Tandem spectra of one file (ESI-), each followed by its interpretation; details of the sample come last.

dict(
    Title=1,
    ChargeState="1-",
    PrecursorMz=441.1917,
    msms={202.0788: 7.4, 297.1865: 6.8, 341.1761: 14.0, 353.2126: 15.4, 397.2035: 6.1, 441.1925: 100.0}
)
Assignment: The ion is C25H29O7-. (p = 0.99).
Peaks:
297.1865 C20H25O2-
341.1761 C21H25O4-
353.2126 C23H29O3- (C2O4 lost)
441.1925 precursor

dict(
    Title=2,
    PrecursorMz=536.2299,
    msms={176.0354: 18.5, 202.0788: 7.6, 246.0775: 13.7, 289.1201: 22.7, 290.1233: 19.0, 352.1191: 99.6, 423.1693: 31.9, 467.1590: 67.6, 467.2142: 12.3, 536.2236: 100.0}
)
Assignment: No annotation.

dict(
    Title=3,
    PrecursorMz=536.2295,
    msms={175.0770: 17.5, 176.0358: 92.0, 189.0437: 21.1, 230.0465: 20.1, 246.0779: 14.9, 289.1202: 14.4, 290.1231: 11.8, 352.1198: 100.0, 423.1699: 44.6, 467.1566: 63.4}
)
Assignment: No annotation.

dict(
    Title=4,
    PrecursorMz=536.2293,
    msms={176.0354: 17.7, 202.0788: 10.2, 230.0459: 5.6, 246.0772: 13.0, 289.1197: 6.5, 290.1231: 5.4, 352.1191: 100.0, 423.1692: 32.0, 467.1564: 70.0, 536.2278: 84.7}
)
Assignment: No confident match or formula.

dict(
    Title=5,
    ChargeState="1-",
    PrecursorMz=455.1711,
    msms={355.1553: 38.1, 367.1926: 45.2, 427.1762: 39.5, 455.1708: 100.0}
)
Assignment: C25H27O8-; most likely C25H28O8 as [M-H]-. No structure assigned. (p = 0.97).
Peaks:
355.1553 C21H23O5-
367.1926 C23H27O4- (C2O4 lost)
427.1762 C24H27O7- (CO lost)
455.1708 precursor
Chance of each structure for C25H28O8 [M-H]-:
Dehydroaustinol, C=C1C2(C=CC(=O)OC2(C)C)CCC2(C)C13OC14C(=O)OC(C)(C(=C)C12C(=O)OC4C)C3O, p=0.22
Brasilianoid I, C=C1C2(C)OC(=O)C3(O)C(C)OC(=O)C13C1(C)CCC3(C=CC(=O)OC3(C)C)C(C)=C1C2=O, p=0.08
Lobaric Acid, CCCCCc1c2c(cc(O)c1C(=O)O)OC(=O)c1c(cc(OC)cc1C(=O)CCCC)O2, p=0.04
none of these, p=0.66

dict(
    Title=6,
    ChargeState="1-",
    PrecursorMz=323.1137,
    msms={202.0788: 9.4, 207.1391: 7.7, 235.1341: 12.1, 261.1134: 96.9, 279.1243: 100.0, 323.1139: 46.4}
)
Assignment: C16H19O7-; most likely C16H20O7 as [M-H]-. No structure assigned. (p = 0.96).
Peaks:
207.1391 C13H19O2-
235.1341 C14H19O3- (C2O4 lost)
261.1134 C15H17O4- (CH2O3 lost)
279.1243 C15H19O5- (CO2 lost)
323.1139 precursor

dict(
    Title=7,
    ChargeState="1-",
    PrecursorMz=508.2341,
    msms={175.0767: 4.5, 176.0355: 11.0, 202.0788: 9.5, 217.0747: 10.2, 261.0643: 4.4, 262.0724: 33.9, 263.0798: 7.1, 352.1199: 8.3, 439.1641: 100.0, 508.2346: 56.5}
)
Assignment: The ion is C29H34NO7-. (p = 0.95).
Peaks:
175.0767 C11H11O2-
176.0355 C9H6NO3-
217.0747 C12H11NO3-•
262.0724 C13H12NO5-
352.1199 C20H18NO5-
439.1641 C24H25NO7-•
508.2346 precursor

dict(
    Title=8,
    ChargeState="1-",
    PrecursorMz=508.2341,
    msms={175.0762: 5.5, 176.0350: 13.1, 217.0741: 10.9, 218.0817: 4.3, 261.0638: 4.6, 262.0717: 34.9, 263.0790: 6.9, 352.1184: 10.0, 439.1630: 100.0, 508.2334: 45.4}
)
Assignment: The ion is C29H34NO7-. (p = 0.95).
Peaks:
175.0762 C11H11O2-
176.0350 C9H6NO3-
217.0741 C12H11NO3-•
218.0817 C12H12NO3-
262.0717 C13H12NO5-
352.1184 C20H18NO5-
439.1630 C24H25NO7-•
508.2334 precursor

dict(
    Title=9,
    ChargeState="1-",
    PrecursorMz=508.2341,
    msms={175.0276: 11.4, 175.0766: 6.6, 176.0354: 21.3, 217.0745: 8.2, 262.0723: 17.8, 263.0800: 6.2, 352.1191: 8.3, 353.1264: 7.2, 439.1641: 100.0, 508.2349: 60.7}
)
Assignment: The ion is C29H34NO7-. (p = 0.95).
Peaks:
175.0276 C9H5NO3-•
175.0766 C11H11O2-
176.0354 C9H6NO3-
262.0723 C13H12NO5-
352.1191 C20H18NO5-
439.1641 C24H25NO7-•
508.2349 precursor

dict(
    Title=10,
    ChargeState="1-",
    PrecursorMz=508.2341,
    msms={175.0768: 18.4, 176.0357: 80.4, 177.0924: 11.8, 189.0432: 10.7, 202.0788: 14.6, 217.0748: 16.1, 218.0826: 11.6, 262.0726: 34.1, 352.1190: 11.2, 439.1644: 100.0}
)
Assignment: The ion is C29H34NO7-. (p = 0.95).
Peaks:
175.0768 C11H11O2-
176.0357 C9H6NO3-
177.0924 C11H13O2-
189.0432 C10H7NO3-•
217.0748 C12H11NO3-•
218.0826 C12H12NO3-
262.0726 C13H12NO5-
352.1190 C20H18NO5-
439.1644 C24H25NO7-•

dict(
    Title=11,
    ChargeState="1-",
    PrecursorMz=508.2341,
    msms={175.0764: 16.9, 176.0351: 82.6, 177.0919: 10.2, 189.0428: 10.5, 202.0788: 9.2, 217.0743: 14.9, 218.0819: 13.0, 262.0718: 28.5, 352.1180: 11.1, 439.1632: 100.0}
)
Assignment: The ion is C29H34NO7-. (p = 0.95).
Peaks:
175.0764 C11H11O2-
176.0351 C9H6NO3-
177.0919 C11H13O2-
189.0428 C10H7NO3-•
217.0743 C12H11NO3-•
218.0819 C12H12NO3-
262.0718 C13H12NO5-
439.1632 C24H25NO7-•

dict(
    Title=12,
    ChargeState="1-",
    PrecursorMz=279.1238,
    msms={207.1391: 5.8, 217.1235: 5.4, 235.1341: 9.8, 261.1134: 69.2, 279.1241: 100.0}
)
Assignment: The ion is C15H19O5-. (p = 1.00).
Peaks:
207.1391 C13H19O2- (C2O3 lost)
217.1235 C14H17O2- (CH2O3 lost)
235.1341 C14H19O3- (CO2 lost)
261.1134 C15H17O4- (H2O lost)
279.1241 precursor

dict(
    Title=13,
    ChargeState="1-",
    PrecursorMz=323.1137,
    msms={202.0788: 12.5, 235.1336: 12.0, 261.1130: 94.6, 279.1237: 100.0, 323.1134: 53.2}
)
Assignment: C16H19O7-; most likely C16H20O7 as [M-H]-. No structure assigned. (p = 0.96).
Peaks:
235.1336 C14H19O3- (C2O4 lost)
261.1130 C15H17O4- (CH2O3 lost)
279.1237 C15H19O5- (CO2 lost)
323.1134 precursor

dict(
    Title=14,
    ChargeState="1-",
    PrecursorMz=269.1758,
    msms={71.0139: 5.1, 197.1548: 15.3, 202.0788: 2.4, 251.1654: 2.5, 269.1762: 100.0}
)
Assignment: The ion is C15H25O4-. (p = 1.00).
Peaks:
71.0139 C3H3O2-
197.1548 C12H21O2- (C3H4O2 lost)
251.1654 C15H23O3- (H2O lost)
269.1762 precursor

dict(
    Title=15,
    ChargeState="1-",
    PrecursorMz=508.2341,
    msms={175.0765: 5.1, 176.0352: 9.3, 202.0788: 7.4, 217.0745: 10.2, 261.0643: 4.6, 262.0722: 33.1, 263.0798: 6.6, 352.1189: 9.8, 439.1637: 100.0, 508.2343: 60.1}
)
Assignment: The ion is C29H34NO7-. (p = 0.95).
Peaks:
175.0765 C11H11O2-
176.0352 C9H6NO3-
217.0745 C12H11NO3-•
262.0722 C13H12NO5-
352.1189 C20H18NO5-
439.1637 C24H25NO7-•
508.2343 precursor

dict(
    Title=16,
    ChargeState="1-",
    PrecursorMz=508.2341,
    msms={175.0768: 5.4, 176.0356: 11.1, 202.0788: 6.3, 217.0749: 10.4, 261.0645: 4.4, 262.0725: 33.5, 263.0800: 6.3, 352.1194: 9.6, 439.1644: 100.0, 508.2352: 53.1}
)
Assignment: The ion is C29H34NO7-. (p = 0.95).
Peaks:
175.0768 C11H11O2-
176.0356 C9H6NO3-
217.0749 C12H11NO3-•
262.0725 C13H12NO5-
352.1194 C20H18NO5-
439.1644 C24H25NO7-•
508.2352 precursor

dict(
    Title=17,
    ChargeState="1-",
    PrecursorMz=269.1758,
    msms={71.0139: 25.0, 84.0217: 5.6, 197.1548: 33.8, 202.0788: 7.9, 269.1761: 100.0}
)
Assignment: The ion is C15H25O4-. (p = 1.00).
Peaks:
71.0139 C3H3O2-
197.1548 C12H21O2- (C3H4O2 lost)
269.1761 precursor

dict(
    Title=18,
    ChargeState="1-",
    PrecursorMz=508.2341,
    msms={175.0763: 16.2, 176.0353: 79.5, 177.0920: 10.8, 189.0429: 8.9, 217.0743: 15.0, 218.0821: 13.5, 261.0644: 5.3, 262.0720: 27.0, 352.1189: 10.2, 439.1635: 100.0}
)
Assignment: The ion is C29H34NO7-. (p = 0.95).
Peaks:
175.0763 C11H11O2-
176.0353 C9H6NO3-
177.0920 C11H13O2-
217.0743 C12H11NO3-•
218.0821 C12H12NO3-
262.0720 C13H12NO5-
352.1189 C20H18NO5-
439.1635 C24H25NO7-•

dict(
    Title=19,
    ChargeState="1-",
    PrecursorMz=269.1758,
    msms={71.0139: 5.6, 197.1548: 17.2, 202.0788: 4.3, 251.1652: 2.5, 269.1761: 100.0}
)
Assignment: The ion is C15H25O4-. (p = 1.00).
Peaks:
71.0139 C3H3O2-
197.1548 C12H21O2- (C3H4O2 lost)
251.1652 C15H23O3- (H2O lost)
269.1761 precursor

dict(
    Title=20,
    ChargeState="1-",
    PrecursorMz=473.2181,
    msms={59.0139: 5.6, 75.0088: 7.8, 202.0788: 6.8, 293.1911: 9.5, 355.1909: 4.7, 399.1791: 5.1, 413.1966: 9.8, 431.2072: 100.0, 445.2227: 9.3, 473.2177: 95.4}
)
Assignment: The ion is C26H33O8-. (p = 1.00).
Peaks:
59.0139 C2H3O2-
75.0088 C2H3O3-
293.1911 C21H25O-
355.1909 C22H27O4-
413.1966 C24H29O6- (C2H4O2 lost)
431.2072 C24H31O7- (C2H2O lost)
445.2227 C25H33O7- (CO lost)
473.2177 precursor

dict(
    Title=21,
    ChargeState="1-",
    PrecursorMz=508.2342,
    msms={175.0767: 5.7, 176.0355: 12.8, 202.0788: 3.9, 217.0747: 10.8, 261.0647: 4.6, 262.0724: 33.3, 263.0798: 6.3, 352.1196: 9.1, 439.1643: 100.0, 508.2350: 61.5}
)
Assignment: The ion is C29H34NO7-. (p = 0.95).
Peaks:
175.0767 C11H11O2-
176.0355 C9H6NO3-
217.0747 C12H11NO3-•
262.0724 C13H12NO5-
352.1196 C20H18NO5-
439.1643 C24H25NO7-•
508.2350 precursor

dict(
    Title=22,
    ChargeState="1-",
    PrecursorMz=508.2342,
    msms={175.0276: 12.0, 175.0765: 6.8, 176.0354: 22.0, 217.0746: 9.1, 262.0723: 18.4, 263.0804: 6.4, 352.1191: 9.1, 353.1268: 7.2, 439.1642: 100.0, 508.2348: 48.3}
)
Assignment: The ion is C29H34NO7-. (p = 0.95).
Peaks:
175.0276 C9H5NO3-•
175.0765 C11H11O2-
176.0354 C9H6NO3-
262.0723 C13H12NO5-
352.1191 C20H18NO5-
439.1642 C24H25NO7-•
508.2348 precursor

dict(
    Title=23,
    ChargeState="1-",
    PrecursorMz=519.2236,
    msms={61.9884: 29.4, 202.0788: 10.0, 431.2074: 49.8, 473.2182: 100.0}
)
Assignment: The ion is C27H35O10-. (p = 0.98).
Peaks:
431.2074 C24H31O7- (C3H4O3 lost)
473.2182 C26H33O8- (CH2O2 lost)

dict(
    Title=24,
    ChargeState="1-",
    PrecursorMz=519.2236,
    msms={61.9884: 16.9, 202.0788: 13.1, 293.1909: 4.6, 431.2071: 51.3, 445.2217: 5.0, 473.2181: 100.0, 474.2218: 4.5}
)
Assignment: The ion is C27H35O10-. (p = 0.98).
Peaks:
293.1909 C21H25O-
431.2071 C24H31O7- (C3H4O3 lost)
473.2181 C26H33O8- (CH2O2 lost)

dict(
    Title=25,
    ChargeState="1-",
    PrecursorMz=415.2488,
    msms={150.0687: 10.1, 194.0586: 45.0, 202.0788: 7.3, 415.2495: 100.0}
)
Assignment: C25H35O5-; most likely C25H36O5 as [M-H]-. No structure assigned. Class: Prenol lipids. (p = 0.98).
Peaks:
150.0687 C9H10O2-•
194.0586 C10H10O4-•
415.2495 precursor
Chance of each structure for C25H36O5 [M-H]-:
CC(=CCC1(C)C(=O)C(C)=C(O)C(C(=O)O)=C1C)CCC=C(C)CCC1OC1(C)C, p=0.21
COC(=O)C1=C(C)C(C)(CC=C(C)CCC=C(C)CCC2OC2(C)C)C(=O)C=C1O, p=0.04
CC1=C2OC3(CC2(C)C(C)=C(C(=O)O)C1=O)C(C)CCC1C(C)(C)C(O)CCC13C, p=0.03
none of these, p=0.72

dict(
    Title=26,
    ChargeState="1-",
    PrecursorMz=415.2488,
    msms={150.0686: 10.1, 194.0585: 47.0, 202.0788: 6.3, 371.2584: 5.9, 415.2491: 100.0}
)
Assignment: C25H35O5-; most likely C25H36O5 as [M-H]-. No structure assigned. (p = 0.98).
Peaks:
150.0686 C9H10O2-•
194.0585 C10H10O4-•
371.2584 C24H35O3- (CO2 lost)
415.2491 precursor
Chance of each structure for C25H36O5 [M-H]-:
CC(=CCC1(C)C(=O)C(C)=C(O)C(C(=O)O)=C1C)CCC=C(C)CCC1OC1(C)C, p=0.21
COC(=O)C1=C(C)C(C)(CC=C(C)CCC=C(C)CCC2OC2(C)C)C(=O)C=C1O, p=0.04
CC1=C2OC3(CC2(C)C(C)=C(C(=O)O)C1=O)C(C)CCC1C(C)(C)C(O)CCC13C, p=0.03
none of these, p=0.72

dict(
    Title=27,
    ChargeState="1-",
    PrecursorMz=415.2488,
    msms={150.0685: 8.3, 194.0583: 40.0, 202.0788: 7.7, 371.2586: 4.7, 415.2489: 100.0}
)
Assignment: C25H35O5-; most likely C25H36O5 as [M-H]-. No structure assigned. Class: Prenol lipids. (p = 0.98).
Peaks:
150.0685 C9H10O2-•
194.0583 C10H10O4-•
371.2586 C24H35O3- (CO2 lost)
415.2489 precursor
Chance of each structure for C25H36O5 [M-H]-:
CC(=CCC1(C)C(=O)C(C)=C(O)C(C(=O)O)=C1C)CCC=C(C)CCC1OC1(C)C, p=0.21
COC(=O)C1=C(C)C(C)(CC=C(C)CCC=C(C)CCC2OC2(C)C)C(=O)C=C1O, p=0.04
CC1=C2OC3(CC2(C)C(C)=C(C(=O)O)C1=O)C(C)CCC1C(C)(C)C(O)CCC13C, p=0.03
none of these, p=0.72

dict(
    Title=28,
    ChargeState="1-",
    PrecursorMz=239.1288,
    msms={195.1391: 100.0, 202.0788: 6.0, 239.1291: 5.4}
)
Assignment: C13H19O4-; most likely C13H20O4 as [M-H]-. No structure assigned. (p = 0.94).
Peaks:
195.1391 C12H19O2- (CO2 lost)
239.1291 precursor

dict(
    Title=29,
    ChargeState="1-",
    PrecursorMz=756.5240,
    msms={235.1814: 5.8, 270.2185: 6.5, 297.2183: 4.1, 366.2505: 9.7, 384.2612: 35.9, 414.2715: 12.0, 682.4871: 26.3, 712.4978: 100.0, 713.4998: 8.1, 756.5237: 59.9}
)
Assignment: The ion is C37H70N7O9-. (p = 0.95).
Peaks:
235.1814 C14H23N2O-
270.2185 C14H28N3O2-
297.2183 C16H29N2O3-
682.4871 C34H64N7O7- (C3H6O2 lost)
712.4978 C35H66N7O8- (C2H4O lost)
756.5237 precursor

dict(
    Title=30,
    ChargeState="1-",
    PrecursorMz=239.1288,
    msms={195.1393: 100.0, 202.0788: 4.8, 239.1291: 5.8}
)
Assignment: C13H19O4-; most likely C13H20O4 as [M-H]-. No structure assigned. (p = 0.94).
Peaks:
195.1393 C12H19O2- (CO2 lost)
239.1291 precursor

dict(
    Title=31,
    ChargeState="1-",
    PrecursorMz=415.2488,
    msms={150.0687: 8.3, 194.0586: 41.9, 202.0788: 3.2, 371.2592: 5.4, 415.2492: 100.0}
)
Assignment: The ion is C25H35O5-. (p = 0.98).
Peaks:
150.0687 C9H10O2-•
194.0586 C10H10O4-•
371.2592 C24H35O3- (CO2 lost)
415.2492 precursor

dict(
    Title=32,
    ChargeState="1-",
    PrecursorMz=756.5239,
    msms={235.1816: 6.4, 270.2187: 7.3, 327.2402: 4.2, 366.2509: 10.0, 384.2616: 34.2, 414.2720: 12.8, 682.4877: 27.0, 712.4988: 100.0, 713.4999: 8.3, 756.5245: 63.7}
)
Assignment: The ion is C37H70N7O9-. (p = 0.95).
Peaks:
235.1816 C14H23N2O-
270.2187 C14H28N3O2-
327.2402 C16H31N4O3-
384.2616 C18H34N5O4-
682.4877 C34H64N7O7- (C3H6O2 lost)
712.4988 C35H66N7O8- (C2H4O lost)
756.5245 precursor

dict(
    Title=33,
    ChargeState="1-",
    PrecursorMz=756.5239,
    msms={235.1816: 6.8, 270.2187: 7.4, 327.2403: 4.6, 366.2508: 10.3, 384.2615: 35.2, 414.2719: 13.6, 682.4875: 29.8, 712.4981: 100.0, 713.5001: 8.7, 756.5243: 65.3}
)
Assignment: The ion is C37H70N7O9-. (p = 0.95).
Peaks:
235.1816 C14H23N2O-
270.2187 C14H28N3O2-
327.2403 C16H31N4O3-
682.4875 C34H64N7O7- (C3H6O2 lost)
712.4981 C35H66N7O8- (C2H4O lost)
756.5243 precursor

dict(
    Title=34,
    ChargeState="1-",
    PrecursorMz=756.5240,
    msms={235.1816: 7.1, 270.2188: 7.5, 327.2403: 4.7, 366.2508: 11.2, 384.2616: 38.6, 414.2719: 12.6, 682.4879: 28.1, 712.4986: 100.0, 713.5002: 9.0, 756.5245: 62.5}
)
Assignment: The ion is C37H70N7O9-. (p = 0.95).
Peaks:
235.1816 C14H23N2O-
270.2188 C14H28N3O2-
327.2403 C16H31N4O3-
384.2616 C18H34N5O4-
682.4879 C34H64N7O7- (C3H6O2 lost)
712.4986 C35H66N7O8- (C2H4O lost)
756.5245 precursor

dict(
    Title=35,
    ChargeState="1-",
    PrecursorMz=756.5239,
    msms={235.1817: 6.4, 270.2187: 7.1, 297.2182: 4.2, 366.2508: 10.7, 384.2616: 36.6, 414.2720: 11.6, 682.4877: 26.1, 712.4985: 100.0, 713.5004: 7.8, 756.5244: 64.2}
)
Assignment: The ion is C37H70N7O9-. (p = 0.95).
Peaks:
235.1817 C14H23N2O-
270.2187 C14H28N3O2-
297.2182 C16H29N2O3-
384.2616 C18H34N5O4-
682.4877 C34H64N7O7- (C3H6O2 lost)
712.4985 C35H66N7O8- (C2H4O lost)
756.5244 precursor

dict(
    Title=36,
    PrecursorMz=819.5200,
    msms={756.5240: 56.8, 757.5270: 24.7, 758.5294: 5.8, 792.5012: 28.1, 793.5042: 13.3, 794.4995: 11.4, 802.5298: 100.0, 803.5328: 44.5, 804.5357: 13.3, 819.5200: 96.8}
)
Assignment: No confident match or formula.

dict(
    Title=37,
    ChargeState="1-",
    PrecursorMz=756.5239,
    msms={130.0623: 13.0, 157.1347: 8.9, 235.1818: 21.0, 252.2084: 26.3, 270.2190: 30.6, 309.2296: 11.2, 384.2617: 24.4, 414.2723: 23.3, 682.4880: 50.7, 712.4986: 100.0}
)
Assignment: The ion is C37H70N7O9-. (p = 0.95).
Peaks:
130.0623 C4H8N3O2-
157.1347 C8H17N2O-
235.1818 C14H23N2O-
252.2084 C14H26N3O-
270.2190 C14H28N3O2-
309.2296 C16H29N4O2-
384.2617 C18H34N5O4-
414.2723 C19H36N5O5-
682.4880 C34H64N7O7- (C3H6O2 lost)
712.4986 C35H66N7O8- (C2H4O lost)

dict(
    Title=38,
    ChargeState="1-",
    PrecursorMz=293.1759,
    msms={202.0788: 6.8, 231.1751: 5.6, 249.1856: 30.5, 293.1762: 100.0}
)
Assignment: C17H25O4-; most likely C17H26O4 as [M-H]-. No structure assigned. (p = 0.95).
Peaks:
231.1751 C16H23O- (CH2O3 lost)
249.1856 C16H25O2- (CO2 lost)
293.1762 precursor
